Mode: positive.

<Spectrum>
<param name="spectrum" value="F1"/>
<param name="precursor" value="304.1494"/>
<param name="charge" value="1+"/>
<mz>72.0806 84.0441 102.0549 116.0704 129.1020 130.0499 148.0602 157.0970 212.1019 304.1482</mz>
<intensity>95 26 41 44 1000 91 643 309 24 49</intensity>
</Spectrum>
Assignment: Likely formula C12H21N3O6 ([M+H]+, ion C12H22N3O6+). Retention 6.1 min.
Peaks: m/z 72.0806 C4H10N+ | m/z 102.0549 C4H8NO2+ | m/z 116.0704 C5H10NO2+ | m/z 129.1020 C6H13N2O+ | m/z 130.0499 C5H8NO3+ | m/z 148.0602 C5H10NO4+ | m/z 157.0970 C7H13N2O2+ | m/z 304.1482 C12H22N3O6+ precursor
Ranked candidates for C12H21N3O6 [M+H]+: Gly-Val-Glu, CC(C)C(NC(=O)CN)C(=O)NC(CCC(=O)O)C(=O)O: 49% | Val-Gly-Glu, CC(C)C(N)C(=O)NCC(=O)NC(CCC(=O)O)C(=O)O: 5% | not listed: 46%

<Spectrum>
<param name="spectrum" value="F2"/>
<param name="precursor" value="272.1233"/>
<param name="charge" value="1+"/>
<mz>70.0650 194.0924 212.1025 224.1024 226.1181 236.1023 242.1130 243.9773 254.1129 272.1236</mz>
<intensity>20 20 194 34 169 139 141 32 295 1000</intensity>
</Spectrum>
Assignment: Likely formula C11H17N3O5 ([M+H]+, ion C11H18N3O5+). Retention 6.1 min.
Peaks: m/z 70.0650 C4H8N+ | m/z 194.0924 C9H12N3O2+ | m/z 212.1025 C9H14N3O3+ | m/z 224.1024 C10H14N3O3+ | m/z 226.1181 C10H16N3O3+ | m/z 236.1023 C11H14N3O3+ | m/z 242.1130 C10H16N3O4+ | m/z 254.1129 C11H16N3O4+ | m/z 272.1236 C11H18N3O5+ precursor
Ranked candidates for C11H17N3O5 [M+H]+: CC1CC2C(O)N=C(N)NC23C(O)C(=O)OC1C3O: 25% | not listed: 75%

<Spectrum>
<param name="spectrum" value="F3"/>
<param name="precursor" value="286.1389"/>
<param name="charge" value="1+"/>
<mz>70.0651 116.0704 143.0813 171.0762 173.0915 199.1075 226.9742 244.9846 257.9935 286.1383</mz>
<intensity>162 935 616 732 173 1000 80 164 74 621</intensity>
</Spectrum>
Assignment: Likely formula C12H19N3O5 ([M+H]+, ion C12H20N3O5+). Retention 6.3 min.
Peaks: m/z 70.0651 C4H8N+ | m/z 116.0704 C5H10NO2+ | m/z 143.0813 C6H11N2O2+ | m/z 171.0762 C7H11N2O3+ | m/z 173.0915 C7H13N2O3+ | m/z 199.1075 C9H15N2O3+ | m/z 286.1383 C12H20N3O5+ precursor
Ranked candidates: CC=C(NC(=O)C(N)CO)C(=O)N1CCCC1C(=O)O as [M+H]+ (in silico): 6% | Ser-Thr-Pro, CC(O)C(NC(=O)C(N)CO)C(=O)N1CCCC1C(=O)O as [M+H-H2O]+: 6% | not listed: 88%

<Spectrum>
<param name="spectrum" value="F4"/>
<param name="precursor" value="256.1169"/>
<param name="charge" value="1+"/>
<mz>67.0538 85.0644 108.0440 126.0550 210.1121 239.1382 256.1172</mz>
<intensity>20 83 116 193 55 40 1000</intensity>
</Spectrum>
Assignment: Composition C12H18NO5+; not identified further. Retention 6.4 min.
Peaks: m/z 67.0538 C5H7+ | m/z 85.0644 C5H9O+ | m/z 108.0440 C6H6NO+ | m/z 126.0550 C6H8NO2+ | m/z 210.1121 C11H16NO3+ | m/z 256.1172 C12H18NO5+ precursor

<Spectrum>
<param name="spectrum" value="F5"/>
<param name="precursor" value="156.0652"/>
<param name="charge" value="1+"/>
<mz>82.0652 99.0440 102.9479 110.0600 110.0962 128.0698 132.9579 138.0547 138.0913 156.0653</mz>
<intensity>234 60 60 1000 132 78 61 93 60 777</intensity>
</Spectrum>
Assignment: Composition C7H10NO3+; not identified further. Retention 6.4 min.
Peaks: m/z 82.0652 C5H8N+ | m/z 99.0440 C5H7O2+ | m/z 110.0600 C6H8NO+ | m/z 128.0698 C6H10NO2+ | m/z 138.0547 C7H8NO2+ | m/z 156.0653 C7H10NO3+ precursor

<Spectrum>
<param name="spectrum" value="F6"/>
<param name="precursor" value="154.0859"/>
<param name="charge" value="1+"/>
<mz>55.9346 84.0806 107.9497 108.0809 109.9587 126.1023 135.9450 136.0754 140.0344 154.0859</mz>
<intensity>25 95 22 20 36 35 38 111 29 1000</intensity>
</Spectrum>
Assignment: Likely formula C8H11NO2 ([M+H]+, ion C8H12NO2+). Retention 6.5 min.
Peaks: m/z 84.0806 C5H10N+ | m/z 108.0809 C7H10N+ | m/z 136.0754 C8H10NO+ | m/z 154.0859 C8H12NO2+ precursor
Ranked candidates for C8H11NO2 [M+H]+: 4-Deoxypyridoxine, Cc1ncc(CO)c(C)c1O: 35% | not listed: 65%

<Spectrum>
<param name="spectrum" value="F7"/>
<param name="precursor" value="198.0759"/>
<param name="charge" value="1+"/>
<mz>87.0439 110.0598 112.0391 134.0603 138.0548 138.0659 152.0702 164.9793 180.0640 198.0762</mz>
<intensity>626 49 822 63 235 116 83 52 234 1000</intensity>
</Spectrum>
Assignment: Likely formula C9H11NO4 ([M+H]+, ion C9H12NO4+). Retention 6.5 min.
Peaks: m/z 87.0439 C4H7O2+ | m/z 110.0598 C6H8NO+ | m/z 112.0391 C5H6NO2+ | m/z 134.0603 C8H8NO+ | m/z 138.0548 C7H8NO2+ | m/z 152.0702 C8H10NO2+ | m/z 198.0762 C9H12NO4+ precursor

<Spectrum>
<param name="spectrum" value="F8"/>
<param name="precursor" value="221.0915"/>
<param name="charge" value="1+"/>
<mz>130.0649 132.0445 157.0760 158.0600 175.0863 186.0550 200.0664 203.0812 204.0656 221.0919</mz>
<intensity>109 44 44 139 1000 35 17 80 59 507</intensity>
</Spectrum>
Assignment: Likely formula C11H12N2O3 ([M+H]+, ion C11H13N2O3+). Likely class: Indoles and derivatives. Retention 6.6 min.
Peaks: m/z 130.0649 C9H8N+ | m/z 132.0445 C8H6NO+ | m/z 157.0760 C10H9N2+ | m/z 158.0600 C10H8NO+ | m/z 175.0863 C10H11N2O+ | m/z 203.0812 C11H11N2O2+ | m/z 204.0656 C11H10NO3+ | m/z 221.0919 C11H13N2O3+ precursor
Ranked candidates for C11H12N2O3 [M+H]+: Oxindolylalanine, NC(CC1C(=O)Nc2ccccc21)C(=O)O: 59% | O=C(O)C1CC2c3ccccc3NOC2N1: 4% | 2-(3-amino-2-oxo-3,4-dihydro-1H-quinolin-4-yl)acetic acid, NC1C(=O)Nc2ccccc2C1CC(=O)O: 4% | O=C(O)C1CC2(O)c3ccccc3NC2N1: 3% | not listed: 30%

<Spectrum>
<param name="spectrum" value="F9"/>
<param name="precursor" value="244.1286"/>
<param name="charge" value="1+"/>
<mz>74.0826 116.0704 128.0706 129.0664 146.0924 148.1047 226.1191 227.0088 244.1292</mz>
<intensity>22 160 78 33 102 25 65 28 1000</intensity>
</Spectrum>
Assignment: Likely formula C10H17N3O4 ([M+H]+, ion C10H18N3O4+). Retention 6.6 min.
Peaks: m/z 116.0704 C5H10NO2+ | m/z 128.0706 C6H10NO2+ | m/z 129.0664 C5H9N2O2+ | m/z 146.0924 C5H12N3O2+ | m/z 226.1191 C10H16N3O3+ | m/z 244.1292 C10H18N3O4+ precursor

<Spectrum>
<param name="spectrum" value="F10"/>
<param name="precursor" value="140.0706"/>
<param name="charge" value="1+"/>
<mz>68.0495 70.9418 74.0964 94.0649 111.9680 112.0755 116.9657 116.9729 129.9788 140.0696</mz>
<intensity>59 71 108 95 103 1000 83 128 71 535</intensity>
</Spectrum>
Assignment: Composition C7H10NO2+; not identified further. Retention 6.8 min.
Peaks: m/z 68.0495 C4H6N+ | m/z 94.0649 C6H8N+ | m/z 112.0755 C6H10NO+ | m/z 140.0696 C7H10NO2+ precursor

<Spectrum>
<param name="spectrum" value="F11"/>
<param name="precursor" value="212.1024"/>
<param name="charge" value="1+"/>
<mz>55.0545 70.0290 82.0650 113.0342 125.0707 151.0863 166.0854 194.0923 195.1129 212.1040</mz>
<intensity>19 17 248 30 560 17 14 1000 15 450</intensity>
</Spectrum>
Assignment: Composition C9H14N3O3+; not identified further. Retention 6.9 min.
Peaks: m/z 82.0650 C5H8N+ | m/z 125.0707 C6H9N2O+ | m/z 194.0923 C9H12N3O2+ | m/z 212.1040 C9H14N3O3+ precursor

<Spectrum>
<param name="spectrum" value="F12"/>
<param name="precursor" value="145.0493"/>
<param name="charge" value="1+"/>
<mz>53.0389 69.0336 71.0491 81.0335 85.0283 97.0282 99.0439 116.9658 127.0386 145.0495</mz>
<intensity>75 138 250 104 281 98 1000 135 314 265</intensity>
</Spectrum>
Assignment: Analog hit: Monomethyl glutaric acid | COC(=O)CCCC(=O)O | [M+H-H2O]+ | delta +15.9949 | +O. That gives C6H9O4+. The scaffold is a hypothesis. Retention 6.9 min.
Peaks: m/z 53.0389 C4H5+ | m/z 69.0336 C4H5O+ | m/z 71.0491 C4H7O+ | m/z 81.0335 C5H5O+ | m/z 85.0283 C4H5O2+ | m/z 97.0282 C5H5O2+ | m/z 99.0439 C5H7O2+ | m/z 127.0386 C6H7O3+ | m/z 145.0495 C6H9O4+ precursor

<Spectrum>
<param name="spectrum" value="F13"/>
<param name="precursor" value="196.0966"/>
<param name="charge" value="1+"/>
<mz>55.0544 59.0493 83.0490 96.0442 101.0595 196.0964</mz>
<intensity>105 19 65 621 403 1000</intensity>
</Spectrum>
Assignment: Composition C10H14NO3+; not identified further. Retention 6.9 min.
Peaks: m/z 55.0544 C4H7+ | m/z 83.0490 C5H7O+ | m/z 96.0442 C5H6NO+ | m/z 101.0595 C5H9O2+ | m/z 196.0964 C10H14NO3+ precursor
Ranked candidates for C10H13NO3 [M+H]+: 5-(4-oxo-1-pyridinyl)pentanoic acid, O=C(O)CCCCn1ccc(=O)cc1: 14% | O=C([O-])CCCC[n+]1cccc(O)c1 (in silico): 3% | not listed: 83%

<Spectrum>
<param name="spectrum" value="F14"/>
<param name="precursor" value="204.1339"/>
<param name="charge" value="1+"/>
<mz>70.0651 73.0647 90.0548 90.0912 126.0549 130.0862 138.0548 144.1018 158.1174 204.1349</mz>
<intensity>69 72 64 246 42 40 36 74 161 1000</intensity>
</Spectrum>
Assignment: Ion formula probably C8H18N3O3+. Retention 6.9 min.
Peaks: m/z 70.0651 C4H8N+ | m/z 73.0647 C4H9O+ | m/z 90.0548 C3H8NO2+ | m/z 90.0912 C4H12NO+ | m/z 126.0549 C6H8NO2+ | m/z 130.0862 C6H12NO2+ | m/z 144.1018 C7H14NO2+ | m/z 204.1349 C8H18N3O3+ precursor

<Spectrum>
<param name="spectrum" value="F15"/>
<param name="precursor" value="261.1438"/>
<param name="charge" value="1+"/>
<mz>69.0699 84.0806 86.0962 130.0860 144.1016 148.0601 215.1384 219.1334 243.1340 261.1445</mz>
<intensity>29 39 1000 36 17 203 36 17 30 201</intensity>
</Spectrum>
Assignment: Level 3: C11H20N2O5 | [M+H]+ | Leu-Glu or isomer | O=C(O)C(CCC(=O)O)NC(=O)C(N)CC(C)C The isomer Isoleucylglutamate (CCC(C)C(N)C(=O)NC(CCC(=O)O)C(=O)O) fits about as well. (Carboxylic acids and derivatives). Retention 6.9 min.
Peaks: m/z 69.0699 C5H9+ | m/z 84.0806 C5H10N+ | m/z 86.0962 C5H12N+ | m/z 130.0860 C6H12NO2+ | m/z 148.0601 C5H10NO4+ | m/z 215.1384 C10H19N2O3+ | m/z 243.1340 C11H19N2O4+ | m/z 261.1445 C11H21N2O5+ precursor

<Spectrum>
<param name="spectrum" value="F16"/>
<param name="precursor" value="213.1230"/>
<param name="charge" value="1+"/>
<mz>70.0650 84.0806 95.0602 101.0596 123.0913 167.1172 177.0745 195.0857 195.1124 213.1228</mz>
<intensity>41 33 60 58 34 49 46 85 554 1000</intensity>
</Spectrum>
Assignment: Composition C10H17N2O3+; not identified further. Retention 6.9 min.
Peaks: m/z 70.0650 C4H8N+ | m/z 84.0806 C5H10N+ | m/z 95.0602 C5H7N2+ | m/z 101.0596 C5H9O2+ | m/z 123.0913 C7H11N2+ | m/z 167.1172 C9H15N2O+ | m/z 195.1124 C10H15N2O2+ | m/z 213.1228 C10H17N2O3+ precursor

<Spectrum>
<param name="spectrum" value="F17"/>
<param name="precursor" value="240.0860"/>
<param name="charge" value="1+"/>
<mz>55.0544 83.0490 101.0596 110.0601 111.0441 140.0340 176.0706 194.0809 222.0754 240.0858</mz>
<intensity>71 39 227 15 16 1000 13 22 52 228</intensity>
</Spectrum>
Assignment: Likely formula C11H13NO5 ([M+H]+, ion C11H14NO5+). Likely class: Pyridines and derivatives. Retention 6.9 min.
Peaks: m/z 55.0544 C4H7+ | m/z 101.0596 C5H9O2+ | m/z 140.0340 C6H6NO3+ | m/z 222.0754 C11H12NO4+ | m/z 240.0858 C11H14NO5+ precursor

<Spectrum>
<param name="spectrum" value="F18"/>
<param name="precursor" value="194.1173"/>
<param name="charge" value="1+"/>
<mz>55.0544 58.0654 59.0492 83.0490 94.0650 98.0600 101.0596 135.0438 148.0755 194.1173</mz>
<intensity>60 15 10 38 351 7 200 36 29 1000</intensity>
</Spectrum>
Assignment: Composition C11H16NO2+; not identified further. Retention 6.9 min.
Peaks: m/z 55.0544 C4H7+ | m/z 58.0654 C3H8N+ | m/z 83.0490 C5H7O+ | m/z 94.0650 C6H8N+ | m/z 101.0596 C5H9O2+ | m/z 135.0438 C8H7O2+ | m/z 148.0755 C9H10NO+ | m/z 194.1173 C11H16NO2+ precursor
Ranked candidates for C11H16NO2 [M]+: 5-(2-methylpyridin-1-ium-1-yl)pentanoic acid, Cc1cccc[n+]1CCCCC(=O)O: 30% | 5-(4-methylpyridin-1-ium-1-yl)pentanoic acid, Cc1cc[n+](CCCCC(=O)O)cc1: 22% | Cc1ccc[n+](CCCCC(=O)O)c1 (in silico): 4% | not listed: 44%

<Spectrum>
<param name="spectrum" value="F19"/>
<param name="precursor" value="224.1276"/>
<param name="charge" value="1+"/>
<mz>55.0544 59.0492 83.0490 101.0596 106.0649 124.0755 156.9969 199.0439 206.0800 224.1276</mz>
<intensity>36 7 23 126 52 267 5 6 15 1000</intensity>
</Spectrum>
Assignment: Composition C12H18NO3+; not identified further. Retention 6.9 min.
Peaks: m/z 55.0544 C4H7+ | m/z 83.0490 C5H7O+ | m/z 101.0596 C5H9O2+ | m/z 106.0649 C7H8N+ | m/z 124.0755 C7H10NO+ | m/z 224.1276 C12H18NO3+ precursor

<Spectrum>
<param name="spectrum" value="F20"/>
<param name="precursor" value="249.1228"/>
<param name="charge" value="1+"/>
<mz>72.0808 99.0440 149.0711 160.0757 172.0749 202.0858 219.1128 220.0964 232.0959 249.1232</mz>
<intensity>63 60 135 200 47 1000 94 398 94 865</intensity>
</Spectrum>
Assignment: Composition C13H17N2O3+; not identified further. Retention 7.0 min.
Peaks: m/z 72.0808 C4H10N+ | m/z 99.0440 C5H7O2+ | m/z 149.0711 C8H9N2O+ | m/z 160.0757 C10H10NO+ | m/z 172.0749 C11H10NO+ | m/z 202.0858 C12H12NO2+ | m/z 219.1128 C12H15N2O2+ | m/z 220.0964 C12H14NO3+ | m/z 232.0959 C13H14NO3+ | m/z 249.1232 C13H17N2O3+ precursor

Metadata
Organism or sample type: Homo sapiens
Extract: wet
Material: stool
Method: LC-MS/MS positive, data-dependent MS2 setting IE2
Treatment: vegan diet
Dataset: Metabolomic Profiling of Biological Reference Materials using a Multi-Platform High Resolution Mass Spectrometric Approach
Keywords: Metabolomics, Biofluid
